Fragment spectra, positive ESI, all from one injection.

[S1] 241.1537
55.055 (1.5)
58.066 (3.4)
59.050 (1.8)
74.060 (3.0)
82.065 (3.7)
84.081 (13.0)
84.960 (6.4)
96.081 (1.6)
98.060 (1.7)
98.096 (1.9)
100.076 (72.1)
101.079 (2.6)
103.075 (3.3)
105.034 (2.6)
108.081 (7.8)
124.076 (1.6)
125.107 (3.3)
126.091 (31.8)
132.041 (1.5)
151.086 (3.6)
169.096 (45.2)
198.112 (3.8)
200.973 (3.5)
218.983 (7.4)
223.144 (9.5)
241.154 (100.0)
Ion formula C12H21N2O3+; adduct and structure open. Eluted at 1.4 min.
Fragment ions: m/z 241.154 C12H21N2O3+ precursor; m/z 223.144 C12H19N2O2+ (loss of H2O); m/z 198.112 C10H16NO3+ (loss of C2H5N); m/z 169.096 C8H13N2O2+ (loss of C4H8O); m/z 151.086 C8H11N2O+ (loss of C4H10O2); m/z 126.091 C7H12NO+; m/z 125.107 C7H13N2+; m/z 108.081 C7H10N+; m/z 103.075 C5H11O2+; m/z 100.076 C5H10NO+; m/z 84.081 C5H10N+; m/z 82.065 C5H8N+; m/z 74.060 C3H8NO+; m/z 58.066 C3H8N+

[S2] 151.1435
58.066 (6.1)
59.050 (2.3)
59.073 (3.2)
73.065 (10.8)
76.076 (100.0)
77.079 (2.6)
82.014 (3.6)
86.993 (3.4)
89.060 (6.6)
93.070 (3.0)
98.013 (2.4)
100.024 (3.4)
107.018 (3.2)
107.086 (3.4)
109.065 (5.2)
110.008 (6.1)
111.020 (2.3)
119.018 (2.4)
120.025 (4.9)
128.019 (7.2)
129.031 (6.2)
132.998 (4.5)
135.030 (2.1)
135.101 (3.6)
Ion formula C6H19N2O2+; adduct and structure open. Class: Organonitrogen compounds. Eluted at 1.4 min.
Fragment ions: m/z 76.076 C3H10NO+ (loss of C3H9NO); m/z 73.065 C4H9O+ (loss of C2H10N2O); m/z 58.066 C3H8N+ (loss of C3H11NO2)

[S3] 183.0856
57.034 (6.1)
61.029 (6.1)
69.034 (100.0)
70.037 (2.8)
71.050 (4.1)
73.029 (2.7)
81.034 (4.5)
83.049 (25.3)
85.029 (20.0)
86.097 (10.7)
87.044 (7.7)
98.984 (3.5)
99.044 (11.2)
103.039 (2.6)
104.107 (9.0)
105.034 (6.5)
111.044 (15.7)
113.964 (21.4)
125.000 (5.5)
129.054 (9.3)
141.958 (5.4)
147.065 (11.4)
Formula C6H14O6, ion [M+H]+. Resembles Mannitol (OCC(O)C(O)C(O)C(O)CO) but not peak for peak; possibly an isomer. Compound class: Organic oxygen compounds > Organooxygen compounds. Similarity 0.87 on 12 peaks. Eluted at 1.4 min.
Fragment ions: m/z 147.065 C6H11O4+ (loss of 2 H2O); m/z 129.054 C6H9O3+ (loss of 3 H2O); m/z 111.044 C6H7O2+ (loss of H8O4); m/z 103.039 C4H7O3+ (loss of C2H8O3); m/z 99.044 C5H7O2+ (loss of CH8O4); m/z 87.044 C4H7O2+ (loss of C2H8O4); m/z 85.029 C4H5O2+ (loss of C2H10O4); m/z 83.049 C5H7O+; m/z 69.034 C4H5O+; m/z 61.029 C2H5O2+; m/z 57.034 C3H5O+

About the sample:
Listed for the study as a whole: Bacteria, Fungi
MS platform: Q Exactive Plus
Material: building material coupon swab
Setting: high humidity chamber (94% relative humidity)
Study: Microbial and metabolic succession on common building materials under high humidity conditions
